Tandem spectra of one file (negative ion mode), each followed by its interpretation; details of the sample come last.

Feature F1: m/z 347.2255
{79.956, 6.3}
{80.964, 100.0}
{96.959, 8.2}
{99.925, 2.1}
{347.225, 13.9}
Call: Likely formula C18H36O4S ([M-H]-, ion C18H35O4S-).
Fragment ions: m/z 347.225 C18H35O4S- (precursor) | m/z 96.959 HO4S- | m/z 80.964 HO3S-

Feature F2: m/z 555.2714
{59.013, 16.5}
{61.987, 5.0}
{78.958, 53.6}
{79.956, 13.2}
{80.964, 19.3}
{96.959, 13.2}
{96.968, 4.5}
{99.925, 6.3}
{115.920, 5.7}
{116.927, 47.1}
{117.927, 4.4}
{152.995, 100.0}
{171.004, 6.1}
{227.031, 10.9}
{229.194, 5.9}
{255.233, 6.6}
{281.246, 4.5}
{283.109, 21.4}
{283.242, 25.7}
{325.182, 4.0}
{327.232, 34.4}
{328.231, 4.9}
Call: lysophosphatidylglycerol; LPG 22:6; C28H45O9P; [M-H]-. The chain is known only by its carbons and double bonds.
Fragment ions: m/z 327.232 C22H31O2- | m/z 283.242 C21H31- | m/z 283.109 C14H20O4P- | m/z 281.246 C18H33O2- | m/z 229.194 C17H25- | m/z 227.031 C6H12O7P- | m/z 171.004 C3H8O6P- | m/z 152.995 C3H6O5P- | m/z 96.968 H2O4P- | m/z 78.958 O3P- | m/z 59.013 C2H3O2-

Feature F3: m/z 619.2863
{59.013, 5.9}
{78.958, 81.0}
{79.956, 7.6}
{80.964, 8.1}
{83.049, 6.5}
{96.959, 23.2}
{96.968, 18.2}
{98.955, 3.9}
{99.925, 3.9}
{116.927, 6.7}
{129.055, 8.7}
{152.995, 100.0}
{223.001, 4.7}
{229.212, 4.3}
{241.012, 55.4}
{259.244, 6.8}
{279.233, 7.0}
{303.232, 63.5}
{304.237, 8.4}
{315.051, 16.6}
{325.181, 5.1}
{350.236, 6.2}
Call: Fragments are those of a lysophosphatidylinositol. Mass fits LPI 20:4, C29H49O12P, as [M-H]-.
Fragment ions: m/z 152.995 C3H6O5P- | m/z 129.055 C6H9O3- | m/z 96.968 H2O4P- | m/z 83.049 C5H7O- | m/z 78.958 O3P- | m/z 59.013 C2H3O2-

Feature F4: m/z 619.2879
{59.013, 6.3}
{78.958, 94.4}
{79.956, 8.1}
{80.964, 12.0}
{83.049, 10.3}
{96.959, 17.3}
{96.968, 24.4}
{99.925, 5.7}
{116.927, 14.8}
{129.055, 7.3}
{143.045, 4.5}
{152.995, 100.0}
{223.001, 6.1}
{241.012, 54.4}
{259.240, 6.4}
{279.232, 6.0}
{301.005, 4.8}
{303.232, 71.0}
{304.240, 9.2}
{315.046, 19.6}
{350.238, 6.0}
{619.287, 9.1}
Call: Lipid: LPI 20:4 (C29H49O12P, [M-H]-). Double-bond position and branching are not determined.
Fragment ions: m/z 619.287 C29H48O12P- (precursor) | m/z 315.046 C9H16O10P- | m/z 303.232 C20H31O2- | m/z 279.232 C18H31O2- | m/z 259.240 C19H31- | m/z 152.995 C3H6O5P- | m/z 129.055 C6H9O3- | m/z 96.968 H2O4P- | m/z 83.049 C5H7O- | m/z 78.958 O3P- | m/z 59.013 C2H3O2-

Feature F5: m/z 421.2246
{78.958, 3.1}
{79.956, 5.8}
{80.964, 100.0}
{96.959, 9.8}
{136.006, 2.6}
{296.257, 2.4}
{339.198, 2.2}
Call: Likely formula C20H38O7S ([M-H]-, ion C20H37O7S-). Likely class: Fatty Acyls.
Ranked candidates for C20H38O7S [M-H]-: Docusate, CCCCC(CC)COC(=O)CC(C(=O)OCC(CC)CCCC)S(=O)(=O)O: 30% | 1,4-dioctoxy-1,4-dioxobutane-2-sulfonic acid, CCCCCCCCOC(=O)CC(C(=O)OCCCCCCCC)S(=O)(=O)O: 13% | CC(COC(=O)CC(C(=O)OCC(C)CC(C)(C)C)S(=O)(=O)O)CC(C)(C)C: 9% | CCCC(C)C(CC)OC(=O)CC(C(=O)OC(CC)C(C)CCC)S(=O)(=O)O: 8% | 1,4-bis(3,4-dimethylhexoxy)-1,4-dioxobutane-2-sulfonic acid, CCC(C)C(C)CCOC(=O)CC(C(=O)OCCC(C)C(C)CC)S(=O)(=O)O: 4% | something else: 36%
Fragment ions: m/z 96.959 HO4S- | m/z 80.964 HO3S-

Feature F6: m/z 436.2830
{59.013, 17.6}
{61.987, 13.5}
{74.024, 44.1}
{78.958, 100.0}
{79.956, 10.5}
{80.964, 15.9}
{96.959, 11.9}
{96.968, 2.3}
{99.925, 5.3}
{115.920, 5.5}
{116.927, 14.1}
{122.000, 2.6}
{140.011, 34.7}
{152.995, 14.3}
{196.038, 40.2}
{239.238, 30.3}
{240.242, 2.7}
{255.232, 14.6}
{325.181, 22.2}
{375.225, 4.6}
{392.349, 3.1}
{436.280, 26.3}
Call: Ion formula C21H43NO6P-; adduct and structure open. Likely class: Glycerophospholipids.
Fragment ions: m/z 436.280 C21H43NO6P- (precursor) | m/z 255.232 C16H31O2- | m/z 152.995 C3H6O5P- | m/z 140.011 C2H7NO4P- | m/z 78.958 O3P- | m/z 74.024 C2H4NO2- | m/z 59.013 C2H3O2-

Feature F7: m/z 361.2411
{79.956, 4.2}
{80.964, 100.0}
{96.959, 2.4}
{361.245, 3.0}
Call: Likely formula C19H38O4S ([M-H]-, ion C19H37O4S-).
Fragment ions: m/z 80.964 HO3S-

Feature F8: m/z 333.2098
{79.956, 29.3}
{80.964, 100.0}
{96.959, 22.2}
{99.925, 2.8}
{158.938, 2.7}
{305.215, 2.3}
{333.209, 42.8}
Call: Likely formula C17H34O4S ([M-H]-, ion C17H33O4S-).
Fragment ions: m/z 333.209 C17H33O4S- (precursor) | m/z 96.959 HO4S- | m/z 80.964 HO3S-

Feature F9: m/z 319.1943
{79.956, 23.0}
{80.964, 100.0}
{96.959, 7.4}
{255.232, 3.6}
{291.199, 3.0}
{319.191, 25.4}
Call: Likely formula C16H32O4S ([M-H]-, ion C16H31O4S-).
Ranked candidates for C16H32O4S [M-H]-: 3-oxohexadecane-1-sulfonic acid, CCCCCCCCCCCCCC(=O)CCS(=O)(=O)O: 12% | 1-oxohexadecane-2-sulfonic acid, CCCCCCCCCCCCCCC(C=O)S(=O)(=O)O: 5% | 1-oxohexadecane-1-sulfonic acid, CCCCCCCCCCCCCCCC(=O)S(=O)(=O)O: 4% | something else: 79%
Fragment ions: m/z 319.191 C16H31O4S- (precursor) | m/z 96.959 HO4S- | m/z 80.964 HO3S-

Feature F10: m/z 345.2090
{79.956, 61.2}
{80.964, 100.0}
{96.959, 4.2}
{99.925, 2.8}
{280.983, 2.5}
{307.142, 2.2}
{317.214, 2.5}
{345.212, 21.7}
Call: Likely formula C18H34O4S ([M-H]-, ion C18H33O4S-).
Ranked candidates for C18H34O4S [M-H]-: 1-oxooctadec-9-ene-1-sulfonic acid, CCCCCCCCC=CCCCCCCCC(=O)S(=O)(=O)O: 13% | something else: 87%
Fragment ions: m/z 96.959 HO4S- | m/z 80.964 HO3S-

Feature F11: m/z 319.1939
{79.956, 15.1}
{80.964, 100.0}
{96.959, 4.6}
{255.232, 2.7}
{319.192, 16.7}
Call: Likely formula C16H32O4S ([M-H]-, ion C16H31O4S-).
Ranked candidates for C16H32O4S [M-H]-: 3-oxohexadecane-1-sulfonic acid, CCCCCCCCCCCCCC(=O)CCS(=O)(=O)O: 12% | 1-oxohexadecane-2-sulfonic acid, CCCCCCCCCCCCCCC(C=O)S(=O)(=O)O: 5% | 1-oxohexadecane-1-sulfonic acid, CCCCCCCCCCCCCCCC(=O)S(=O)(=O)O: 4% | something else: 79%
Fragment ions: m/z 319.192 C16H31O4S- (precursor) | m/z 96.959 HO4S- | m/z 80.964 HO3S-

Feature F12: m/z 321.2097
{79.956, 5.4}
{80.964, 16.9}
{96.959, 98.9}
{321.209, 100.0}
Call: Likely formula C16H34O4S ([M-H]-, ion C16H33O4S-).
Fragment ions: m/z 321.209 C16H33O4S- (precursor) | m/z 96.959 HO4S- | m/z 80.964 HO3S-

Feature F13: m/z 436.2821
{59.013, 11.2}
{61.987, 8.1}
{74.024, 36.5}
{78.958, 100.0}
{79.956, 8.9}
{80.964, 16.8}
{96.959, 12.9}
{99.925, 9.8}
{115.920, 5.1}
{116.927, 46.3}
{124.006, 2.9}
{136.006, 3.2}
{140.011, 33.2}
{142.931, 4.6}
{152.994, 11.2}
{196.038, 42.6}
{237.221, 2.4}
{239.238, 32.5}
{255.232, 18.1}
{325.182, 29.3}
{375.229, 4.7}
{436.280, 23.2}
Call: Ion formula C21H43NO6P-; adduct and structure open.
Fragment ions: m/z 436.280 C21H43NO6P- (precursor) | m/z 375.229 C19H36O5P- loss of C2H7NO | m/z 255.232 C16H31O2- | m/z 152.994 C3H6O5P- | m/z 140.011 C2H7NO4P- | m/z 78.958 O3P- | m/z 74.024 C2H4NO2- | m/z 59.013 C2H3O2-

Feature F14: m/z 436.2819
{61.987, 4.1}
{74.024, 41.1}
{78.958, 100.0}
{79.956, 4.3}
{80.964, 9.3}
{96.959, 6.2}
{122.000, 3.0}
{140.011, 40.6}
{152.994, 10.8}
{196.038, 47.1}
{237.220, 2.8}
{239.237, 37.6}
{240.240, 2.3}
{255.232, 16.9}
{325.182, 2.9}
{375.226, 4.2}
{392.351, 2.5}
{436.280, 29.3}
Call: Ion formula C21H43NO6P-; adduct and structure open. Likely class: Glycerophospholipids.
Fragment ions: m/z 436.280 C21H43NO6P- (precursor) | m/z 375.226 C19H36O5P- loss of C2H7NO | m/z 255.232 C16H31O2- | m/z 152.994 C3H6O5P- | m/z 140.011 C2H7NO4P- | m/z 78.958 O3P- | m/z 74.024 C2H4NO2-

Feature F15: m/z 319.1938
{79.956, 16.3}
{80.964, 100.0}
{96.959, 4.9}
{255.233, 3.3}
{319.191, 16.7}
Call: Likely formula C16H32O4S ([M-H]-, ion C16H31O4S-).
Ranked candidates for C16H32O4S [M-H]-: 3-oxohexadecane-1-sulfonic acid, CCCCCCCCCCCCCC(=O)CCS(=O)(=O)O: 12% | 1-oxohexadecane-2-sulfonic acid, CCCCCCCCCCCCCCC(C=O)S(=O)(=O)O: 5% | 1-oxohexadecane-1-sulfonic acid, CCCCCCCCCCCCCCCC(=O)S(=O)(=O)O: 4% | something else: 79%
Fragment ions: m/z 319.191 C16H31O4S- (precursor) | m/z 96.959 HO4S- | m/z 80.964 HO3S-

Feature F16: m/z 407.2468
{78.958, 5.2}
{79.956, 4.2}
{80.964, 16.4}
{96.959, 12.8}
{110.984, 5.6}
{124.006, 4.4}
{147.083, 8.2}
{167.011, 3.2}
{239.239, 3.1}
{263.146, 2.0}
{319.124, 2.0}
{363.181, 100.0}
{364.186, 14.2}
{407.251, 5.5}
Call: Likely formula C19H38O4S ([M+HCOO]-, ion C20H39O6S-). This ion alone may not settle the call.
Fragment ions: m/z 363.181 C17H31O6S- loss of C3H8 | m/z 147.083 C7H15OS- | m/z 96.959 HO4S- | m/z 80.964 HO3S-

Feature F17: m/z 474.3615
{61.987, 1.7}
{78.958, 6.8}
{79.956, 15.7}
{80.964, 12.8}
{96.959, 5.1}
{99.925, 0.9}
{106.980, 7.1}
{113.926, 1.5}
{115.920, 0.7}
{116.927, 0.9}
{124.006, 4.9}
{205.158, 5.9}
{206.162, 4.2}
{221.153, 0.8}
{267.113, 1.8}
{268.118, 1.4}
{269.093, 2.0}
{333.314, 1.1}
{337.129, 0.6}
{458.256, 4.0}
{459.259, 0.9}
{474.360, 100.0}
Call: Ion formula C26H52NO4S-; adduct and structure open. Likely class: Fatty Acyls.
Fragment ions: m/z 474.360 C26H52NO4S- (precursor) | m/z 333.314 C23H41O- | m/z 221.153 C14H21O2- | m/z 205.158 C14H21O- | m/z 124.006 C2H6NO3S- | m/z 106.980 C2H3O3S- | m/z 96.959 HO4S- | m/z 80.964 HO3S-

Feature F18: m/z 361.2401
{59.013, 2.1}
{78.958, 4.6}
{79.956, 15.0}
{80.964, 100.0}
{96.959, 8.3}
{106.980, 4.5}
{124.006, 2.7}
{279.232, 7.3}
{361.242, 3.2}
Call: Likely formula C19H38O4S ([M-H]-, ion C19H37O4S-).
Fragment ions: m/z 361.242 C19H37O4S- (precursor) | m/z 279.232 C18H31O2- loss of CH6O2S | m/z 106.980 C2H3O3S- | m/z 96.959 HO4S- | m/z 80.964 HO3S-

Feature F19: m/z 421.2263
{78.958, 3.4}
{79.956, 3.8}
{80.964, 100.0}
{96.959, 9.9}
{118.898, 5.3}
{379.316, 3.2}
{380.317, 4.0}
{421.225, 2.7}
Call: Likely formula C20H38O7S ([M-H]-, ion C20H37O7S-). Likely class: Fatty Acyls.
Ranked candidates for C20H38O7S [M-H]-: Docusate, CCCCC(CC)COC(=O)CC(C(=O)OCC(CC)CCCC)S(=O)(=O)O: 30% | 1,4-dioctoxy-1,4-dioxobutane-2-sulfonic acid, CCCCCCCCOC(=O)CC(C(=O)OCCCCCCCC)S(=O)(=O)O: 13% | CC(COC(=O)CC(C(=O)OCC(C)CC(C)(C)C)S(=O)(=O)O)CC(C)(C)C: 9% | CCCC(C)C(CC)OC(=O)CC(C(=O)OC(CC)C(C)CCC)S(=O)(=O)O: 8% | 1,4-bis(3,4-dimethylhexoxy)-1,4-dioxobutane-2-sulfonic acid, CCC(C)C(C)CCOC(=O)CC(C(=O)OCCC(C)C(C)CC)S(=O)(=O)O: 4% | something else: 36%
Fragment ions: m/z 421.225 C20H37O7S- (precursor) | m/z 96.959 HO4S- | m/z 80.964 HO3S-

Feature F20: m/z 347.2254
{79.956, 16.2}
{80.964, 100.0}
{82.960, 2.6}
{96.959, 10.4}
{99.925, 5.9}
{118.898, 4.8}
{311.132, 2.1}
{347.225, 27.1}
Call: Likely formula C18H36O4S ([M-H]-, ion C18H35O4S-). Likely class: Organic sulfonic acids and derivatives.
Fragment ions: m/z 347.225 C18H35O4S- (precursor) | m/z 96.959 HO4S- | m/z 80.964 HO3S-

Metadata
Organism listed for the study: Rattus norvegicus
Instrument: Thermo Q Exactive HF-X Orbitrap
Method: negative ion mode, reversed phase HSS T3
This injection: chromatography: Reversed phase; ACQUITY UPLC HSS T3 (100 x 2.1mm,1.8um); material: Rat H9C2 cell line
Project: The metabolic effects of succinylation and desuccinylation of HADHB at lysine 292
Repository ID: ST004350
